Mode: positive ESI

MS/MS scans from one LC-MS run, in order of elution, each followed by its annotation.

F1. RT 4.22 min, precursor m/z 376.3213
# dominant
376.3210 [C24H42NO2+ precursor]
# major
81.0700 [C6H9+] 95.0856 [C7H11+] 109.1014 [C8H13+] 121.1014 [C9H13+] 135.1172 [C10H15+] 149.1327 [C11H17+] 359.2947 [C24H39O2+ (NH3 lost)]
# minor
67.0546 [C5H7+] 83.0857 [C6H11+] 107.0857 [C8H11+] 123.1172 [C9H15+] 163.1482 [C12H19+] 177.1639 [C13H21+ (C11H21NO2 lost)] 189.1642 [C14H21+ (C10H21NO2 lost)] 195.1387 [C12H19O2+ (C12H23N lost)] 203.1794 [C15H23+ (C9H19NO2 lost)] 209.1542 [C13H21O2+ (C11H21N lost)] 249.1853 [C16H25O2+ (C8H17N lost)] 360.2983
# trace
93.0699 [C7H9+] 133.1015 [C10H13+] 147.1170 [C11H15+] 150.1359 151.1119 [C10H15O+] 177.1276 [C12H17O+ (C12H25NO lost)] 181.1225 [C11H17O2+ (C13H25N lost)] 217.1950 [C16H25+ (C8H17NO2 lost)]
Identity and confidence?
Composition C24H42NO2+; not identified further. Class: Steroids and steroid derivatives.

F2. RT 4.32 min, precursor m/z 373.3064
# dominant
115.0868 [C5H11N2O+]
# minor
70.0654 [C4H8N+] 355.2953 [C20H39N2O3+ (H2O lost)]
# trace
81.0703 90.9767 91.8872 91.8897 95.0855 97.0649 109.1013 116.0708 [C5H10NO2+] 116.0902 119.0857 121.1012 133.1020 151.1122 168.8786 188.0445 188.0670 215.1799 275.2011 290.1627 301.9436 337.2852 [C20H37N2O2+ (2 H2O lost)] 373.3062 [C20H41N2O4+ precursor]
Best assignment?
C20H41N2O4+; most likely C20H40N2O4 as [M+H]+. No structure assigned.

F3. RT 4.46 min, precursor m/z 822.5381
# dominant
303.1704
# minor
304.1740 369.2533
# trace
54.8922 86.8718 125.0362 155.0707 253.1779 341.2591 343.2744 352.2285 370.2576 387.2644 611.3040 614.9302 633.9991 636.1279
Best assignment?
Unknown.

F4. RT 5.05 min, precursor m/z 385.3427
# dominant
84.0809 [C5H10N+]
# minor
130.0866 [C6H12NO2+] 385.3428 [C22H45N2O3+ precursor]
# trace
85.0843 129.1024 147.1131 [C6H15N2O2+] 322.3108 [C21H40NO+ (CH5NO2 lost)]
What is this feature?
C22H45N2O3+; most likely C22H44N2O3 as [M+H]+. No structure assigned. Class: Carboxylic acids and derivatives.
Structure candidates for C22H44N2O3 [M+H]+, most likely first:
  0.18 2-amino-6-(hexadecanoylamino)hexanoic acid, CCCCCCCCCCCCCCCC(=O)NCCCCC(N)C(=O)O
  0.12 Lys-C16:0, CCCCCCCCCCCCCCCC(=O)NC(CCCCN)C(=O)O
  0.70 none of these

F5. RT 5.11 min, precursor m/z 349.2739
# dominant
331.2633 [C22H35O2+ (H2O lost)]
# major
303.2684 [C21H35O+ (CH2O2 lost)]
# minor
81.0701 [C6H9+] 93.0700 [C7H9+] 95.0856 [C7H11+] 107.0856 [C8H11+] 119.0860 [C9H11+] 121.1014 [C9H13+] 133.1015 [C10H13+] 147.1172 [C11H15+] 304.2718 332.2666
# trace
55.0548 69.0703 79.0545 [C6H7+] 83.0857 [C6H11+] 90.9768 105.0700 [C8H9+] 109.1014 [C8H13+] 135.1173 [C10H15+] 149.1326 [C11H17+] 159.1171 [C12H15+ (C10H22O3 lost)] 161.1325 [C12H17+ (C10H20O3 lost)] 175.1482 [C13H19+ (C9H18O3 lost)] 179.1436 [C12H19O+ (C10H18O2 lost)] 191.1434 [C13H19O+ (C9H18O2 lost)] 259.2057 333.2797
What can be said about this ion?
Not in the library, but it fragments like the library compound (CC1=C(CCC(C)CC(=O)O)C2(C)CCCC(C)(C)C2C(=O)C1) offset by +28.0313 = +C2H4. So [M+H]+ of C22H36O3. The link is tentative.

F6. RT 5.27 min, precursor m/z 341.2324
# dominant
137.0601 [C8H9O2+] 277.1798 [C17H25O3+ (C2H8O2 lost)]
# major
90.9767 295.1901 [C17H27O4+ (C2H6O lost)]
# minor
81.0700 [C6H9+] 95.0855 [C7H11+] 111.0443 [C6H7O2+] 135.1170 [C10H15+] 231.1747 [C16H23O+ (C3H10O4 lost)] 249.1849 [C16H25O2+ (C3H8O3 lost)] 278.1832
# trace
80.9480 83.0857 [C6H11+] 91.8893 109.1015 [C8H13+] 121.1017 [C9H13+] 123.0805 [C8H11O+] 125.0600 [C7H9O2+] 138.0636 147.1174 [C11H15+ (C8H18O5 lost)] 171.0807 [C12H11O+ (C7H22O4 lost)] 179.1068 [C11H15O2+ (C8H18O3 lost)] 193.1229 [C12H17O2+ (C7H16O3 lost)] 203.1796 [C15H23+ (C4H10O5 lost)] 229.1168 230.2380 241.1588 [C17H21O+ (C2H12O4 lost)] 296.1935
Best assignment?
C19H33O5+; most likely C19H32O5 as [M+H]+. No structure assigned.
Structure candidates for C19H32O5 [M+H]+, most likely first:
  0.26 COC(=O)CCCCCCCCCCC1(OC)OC(=O)C(C)=C1C
  0.03 CCOC(=O)CCCCCCCCCCC1(O)OC(=O)C(C)=C1C (in silico)
  0.71 none of these

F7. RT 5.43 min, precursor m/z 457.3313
# dominant
457.3315 [C29H45O4+ precursor]
# minor
95.0857 [C7H11+] 109.1016 [C8H13+] 119.0860 [C9H11+] 121.1016 [C9H13+] 149.0963 [C10H13O+] 165.0916 [C10H13O2+] 175.1488 [C13H19+]
# trace
67.0547 [C5H7+] 81.0701 [C6H9+] 91.8897 93.0701 [C7H9+] 98.9842 107.0857 [C8H11+] 115.0757 [C6H11O2+] 123.1171 [C9H15+] 133.1017 [C10H13+] 135.1172 [C10H15+] 145.1014 [C11H13+] 151.0763 [C9H11O2+] 155.0108 161.1328 [C12H17+] 173.1333 [C13H17+] 189.1643 [C14H21+] 199.1490 [C15H19+] 269.0445 317.2107 [C20H29O3+ (C9H16O lost)] 321.9451
Best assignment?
C29H45O4+; most likely C29H44O4 as [M+H]+. No structure assigned.
Structure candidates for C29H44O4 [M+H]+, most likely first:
  0.18 CC1C(O)CCC2(C)C1CCC1(C)C2C(=O)C=C2C3CC(C)(C(=O)O)CCC3(C)CCC21C
  0.15 CC1(C(=O)O)CCC2(C)CCC3C(=CC(=O)C4C3(C)CCC3C(C)(C)C(O)CCC34C)C2C1
  0.11 COC(=O)C1CCC2(C)CCC3C(=CC(=O)C4C3(C)CCC3C(C)(C)C(O)CCC34C)C2C1
  0.05 CC12CCC(C(=O)O)CC1C1=CC(=O)C3C4(C)CCC(O)C(C)(C)C4CCC3(C)C1(C)CC2
  0.04 CC1(C(=O)O)CCC2(C)CCC3(C)C(=CC(=O)C4C3CCC3C(C)(C)C(O)CCC43C)C2C1
  0.47 none of these

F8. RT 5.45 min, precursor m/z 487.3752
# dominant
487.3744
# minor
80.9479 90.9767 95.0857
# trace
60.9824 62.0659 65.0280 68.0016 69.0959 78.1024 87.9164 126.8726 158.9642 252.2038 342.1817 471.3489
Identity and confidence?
Not annotated.

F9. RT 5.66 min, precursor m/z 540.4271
# dominant
283.2632 [C18H35O2+] 340.3211 [C21H42NO2+]
# major
102.0914 [C5H12NO+] 123.1170 [C9H15+]
# minor
81.0700 [C6H9+] 284.2662 341.3245 540.4275 [C31H58NO6+ precursor]
# trace
57.0704 [C4H9+] 62.0604 [C2H8NO+] 67.0546 [C5H7+] 69.0703 84.0810 [C5H10N+] 89.0599 95.0855 [C7H11+] 103.0947 105.0699 [C8H9+] 124.1204 133.0861 200.9526 300.2909 366.3364 463.0970 481.0011
Which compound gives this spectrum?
C31H58NO6+; most likely C31H57NO6 as [M+H]+. No structure assigned. Class: Fatty Acyls.
Structure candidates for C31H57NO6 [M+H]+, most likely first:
  0.23 CCCCCCCCCCCCCCCC(=O)OCCN1C(C)(C)CC(OC(=O)CCC(=O)O)CC1(C)C (in silico)
  0.77 none of these

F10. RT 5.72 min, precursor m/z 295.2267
# dominant
81.0701 [C6H9+] 95.0856 [C7H11+] 277.2162 [C18H29O2+ (H2O lost)]
# major
67.0546 [C5H7+] 69.0702 [C5H9+] 71.0858 [C5H11+] 79.0543 [C6H7+] 93.0699 [C7H9+] 97.1012 [C7H13+ (C11H18O3 lost)] 99.0805 [C6H11O+ (C12H20O2 lost)] 107.0857 [C8H11+ (C10H20O3 lost)] 109.1014 [C8H13+ (C10H18O3 lost)] 121.1016 [C9H13+ (C9H18O3 lost)] 133.1015 [C10H13+ (C8H18O3 lost)] 135.1173 [C10H15+ (C8H16O3 lost)] 147.1169 [C11H15+ (C7H16O3 lost)] 151.1119 [C10H15O+ (C8H16O2 lost)] 261.2217 278.2477 279.2320 283.0305
# minor
57.0704 [C4H9+] 83.0857 [C6H11+] 95.0493 [C6H7O+] 119.0858 [C9H11+ (C9H20O3 lost)] 123.1170 [C9H15+ (C9H16O3 lost)] 149.1328 [C11H17+ (C7H14O3 lost)] 161.1326 [C12H17+ (C6H14O3 lost)]
What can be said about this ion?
[M+H]+ of C18H30O3. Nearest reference: FA 18:3;O; the fit is partial. Only the carbons, unsaturation and extra oxygens of the chain are known.

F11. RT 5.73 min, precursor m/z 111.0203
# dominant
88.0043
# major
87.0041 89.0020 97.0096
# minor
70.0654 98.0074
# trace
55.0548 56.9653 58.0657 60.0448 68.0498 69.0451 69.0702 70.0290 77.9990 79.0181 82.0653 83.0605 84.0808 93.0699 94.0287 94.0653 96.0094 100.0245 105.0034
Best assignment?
Unknown.

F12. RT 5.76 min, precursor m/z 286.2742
# dominant
62.0605 [C2H8NO+]
# minor
69.0702 [C5H9+] 95.0857 [C7H11+ (C10H25NO2 lost)] 109.1013 [C8H13+ (C9H23NO2 lost)] 269.2477 [C17H33O2+ (NH3 lost)] 286.2744 [C17H36NO2+ precursor]
# trace
57.0703 [C4H9+] 71.0858 [C5H11+] 81.0701 [C6H9+] 83.0856 [C6H11+] 85.1013 97.1013 [C7H13+ (C10H23NO2 lost)] 111.0807 [C7H11O+ (C10H25NO lost)] 111.1170 [C8H15+ (C9H21NO2 lost)] 121.1013 [C9H13+ (C8H23NO2 lost)] 123.1171 [C9H15+ (C8H21NO2 lost)] 135.1171 [C10H15+ (C7H21NO2 lost)] 151.0759 175.1486 191.1796 [C14H23+ (C3H13NO2 lost)] 203.1794 226.2523 [C15H32N+ (C2H4O2 lost)] 233.2267 [C17H29+ (2 H2O + NH3 lost)] 237.8822 244.1724 251.2007 268.2635 [C17H34NO+ (H2O lost)] 281.2435
Best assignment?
[M+H]+ of NAE 15:0, C17H35NO2 (rule-based lipid annotation).

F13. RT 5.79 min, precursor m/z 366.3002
# dominant
349.2739 [C22H37O3+ (NH3 lost)]
# major
57.0704 [C4H9+] 95.0855 [C7H11+] 109.1014 [C8H13+] 127.1121 [C8H15O+] 303.2690 [C21H35O+ (CH5NO2 lost)] 331.2633 [C22H35O2+ (H2O + NH3 lost)]
# minor
67.0546 [C5H7+] 69.0702 [C5H9+] 79.0544 [C6H7+] 81.0700 [C6H9+] 83.0857 [C6H11+] 85.1013 [C6H13+] 89.0598 91.8886 107.0856 [C8H11+] 121.1014 [C9H13+] 123.1170 [C9H15+] 163.1117 [C11H15O+] 179.1432 [C12H19O+ (C10H21NO2 lost)] 195.1234 321.2792 [C21H37O2+ (CH3NO lost)] 332.2673 333.2791 348.2905 [C22H38NO2+ (H2O lost)] 350.2773 350.3055 351.2896
What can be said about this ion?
Composition C22H40NO3+; not identified further.

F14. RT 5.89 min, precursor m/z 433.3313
# dominant
273.2213 [C19H29O+ (C8H16O3 lost)]
# major
255.2107 [C19H27+ (C8H18O4 lost)]
# minor
147.1171 [C11H15+] 151.0754 161.1326 [C12H17+] 173.1327 [C13H17+] 256.2140 274.2246 415.3207 433.3302 [C27H45O4+ precursor]
# trace
67.0546 [C5H7+] 81.0700 [C6H9+] 85.0649 [C5H9O+] 95.0855 [C7H11+] 97.0649 [C6H9O+] 107.0857 [C8H11+] 109.1014 [C8H13+] 113.0598 119.0859 [C9H11+] 121.1014 [C9H13+] 131.0860 [C10H11+] 135.1171 [C10H15+] 145.1014 [C11H13+] 152.0789 159.1169 [C12H15+] 165.0914 357.2784 416.3246
Annotation?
Level 3: related to the [M+H]+ ion of Tigogenin, CC1CCC2(OC1)OC1CC3C4CCC5CC(O)CCC5(C)C4CCC3(C)C1C2C, with +O (+15.9949 Da). That gives C27H44O4 ([M+H]+). Treat the relationship as a lead only.

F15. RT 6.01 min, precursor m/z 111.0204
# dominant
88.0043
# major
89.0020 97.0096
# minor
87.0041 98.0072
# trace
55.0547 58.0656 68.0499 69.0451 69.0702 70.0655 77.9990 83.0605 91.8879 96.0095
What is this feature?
Not annotated.

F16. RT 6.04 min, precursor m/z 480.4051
# dominant
165.0912 [C10H13O2+]
# minor
166.0945 345.2379
# trace
69.0703 81.0700 [C6H9+] 95.0856 109.1014 179.1070 205.1228 [C13H17O2+]
What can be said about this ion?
C29H54NO4+; most likely C29H50O4 as [M+NH4]+. No structure assigned. Class: Prenol lipids.
Structure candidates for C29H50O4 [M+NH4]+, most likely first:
  0.30 Cc1c(C)c2c(c(C)c1O)CCC(C)(CCCC(C)CCCC(C)(O)CCCC(C)(C)O)O2
  0.05 Cc1c(C)c2c(c(C)c1O)CCC(C)(CCCC(C)CC(O)CC(C)CCCC(C)(C)O)O2
  0.65 none of these

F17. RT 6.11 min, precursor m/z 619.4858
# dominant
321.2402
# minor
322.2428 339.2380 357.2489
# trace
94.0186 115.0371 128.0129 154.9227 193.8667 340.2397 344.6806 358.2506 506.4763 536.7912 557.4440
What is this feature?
Not annotated.

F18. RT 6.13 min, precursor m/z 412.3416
# dominant
86.0965 [C5H12N+]
# major
132.1022 [C6H14NO2+] 344.2254
# minor
95.0856 [C7H11+] 151.0754 [C9H11O2+] 177.0910 [C11H13O2+] 345.2379 366.3365 [C23H44NO2+ (CH2O2 lost)]
# trace
57.0704 [C4H9+] 69.0702 [C5H9+] 71.0858 81.0700 [C6H9+] 83.0857 [C6H11+] 87.0999 91.8886 97.1012 [C7H13+] 107.0856 109.1014 [C8H13+] 119.0859 [C9H11+] 133.1058 137.0964 171.1167 [C13H15+] 191.1070 [C12H15O2+] 205.1229 [C13H17O2+] 343.2219 346.2400 367.3402 395.3312
What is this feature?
Composition C24H46NO4+; not identified further. Class: Carboxylic acids and derivatives.

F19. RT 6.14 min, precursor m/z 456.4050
# dominant
85.0285 [C4H5O2+]
# major
456.4046 [C27H54NO4+ precursor]
# minor
60.0812 [C3H10N+]
# trace
57.0704 [C4H9+] 71.0858 74.0967 [C4H12N+] 81.0702 86.0316 86.0966 [C5H12N+] 91.8892 95.0856 [C7H11+] 109.1015 [C8H13+] 111.0806 121.1015 [C9H13+] 123.1170 [C9H15+] 124.0104 132.1022 [C6H14NO2+] 144.1022 [C7H14NO2+] 147.1169 165.0913 [C10H13O2+] 252.8687 303.9265 343.2224 366.3378 380.7022 389.2143 402.8609 446.4543
What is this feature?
Composition C27H54NO4+; not identified further. Class: Fatty Acyls.

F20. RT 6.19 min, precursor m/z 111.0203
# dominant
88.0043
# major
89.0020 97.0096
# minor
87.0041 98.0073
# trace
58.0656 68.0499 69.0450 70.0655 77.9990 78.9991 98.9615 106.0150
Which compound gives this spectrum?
Unknown.

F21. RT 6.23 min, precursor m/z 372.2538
# dominant
86.0965 [C5H12N+] 135.0443 [C8H7O2+]
# major
372.2531 [C23H34NO3+ precursor]
# minor
62.0605 [C2H8NO+] 69.0702 [C5H9+] 81.0700 [C6H9+] 84.0809 [C5H10N+] 90.9766 95.0856 [C7H11+] 98.0964 [C6H12N+] 109.1014 [C8H13+] 112.0759 [C6H10NO+] 136.0479 215.1798 [C16H23+ (C7H11NO3 lost)]
# trace
67.0546 [C5H7+] 73.0287 [C3H5O2+] 74.0967 [C4H12N+] 89.0599 91.0542 [C7H7+] 91.8895 93.0699 [C7H9+] 99.0441 [C5H7O2+] 105.0698 [C8H9+] 109.0649 [C7H9O+] 135.1172 [C10H15+] 147.1169 [C11H15+] 177.0917 [C11H13O2+ (C12H21NO lost)] 355.2628
Annotation?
C23H34NO3+; most likely C23H33NO3 as [M+H]+. No structure assigned.
Structure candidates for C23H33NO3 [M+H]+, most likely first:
  0.18 11-(1,3-benzodioxol-5-yl)-1-piperidin-1-ylundec-10-en-1-one, O=C(CCCCCCCCC=Cc1ccc2c(c1)OCO2)N1CCCCC1 (in silico)
  0.82 none of these

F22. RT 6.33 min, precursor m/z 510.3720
# dominant
142.0266 [C2H9NO4P+]
# minor
147.1170 [C11H15+] 369.3513 [C27H45+ (C2H8NO4P lost)]
# trace
57.0705 71.0857 [C5H11+] 81.0700 [C6H9+] 83.0856 [C6H11+] 89.0598 90.9767 91.8882 93.0700 [C7H9+] 95.0855 [C7H11+] 105.0700 [C8H9+] 107.0856 [C8H11+] 109.1015 [C8H13+] 111.1170 [C8H15+] 133.1013 [C10H13+] 135.1172 [C10H15+] 143.0301 149.1325 [C11H17+] 158.9643 161.1326 [C12H17+] 171.9758 175.1482 [C13H19+] 258.2438 318.2110 330.0570 370.3542
Annotation?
C29H52NO4P, [M+H]+: CC(C)CCCC(C)C1CCC2C3CC=C4CC(OP(=O)(O)OCCN)CCC4(C)C3CCC12C or an isomer (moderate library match).
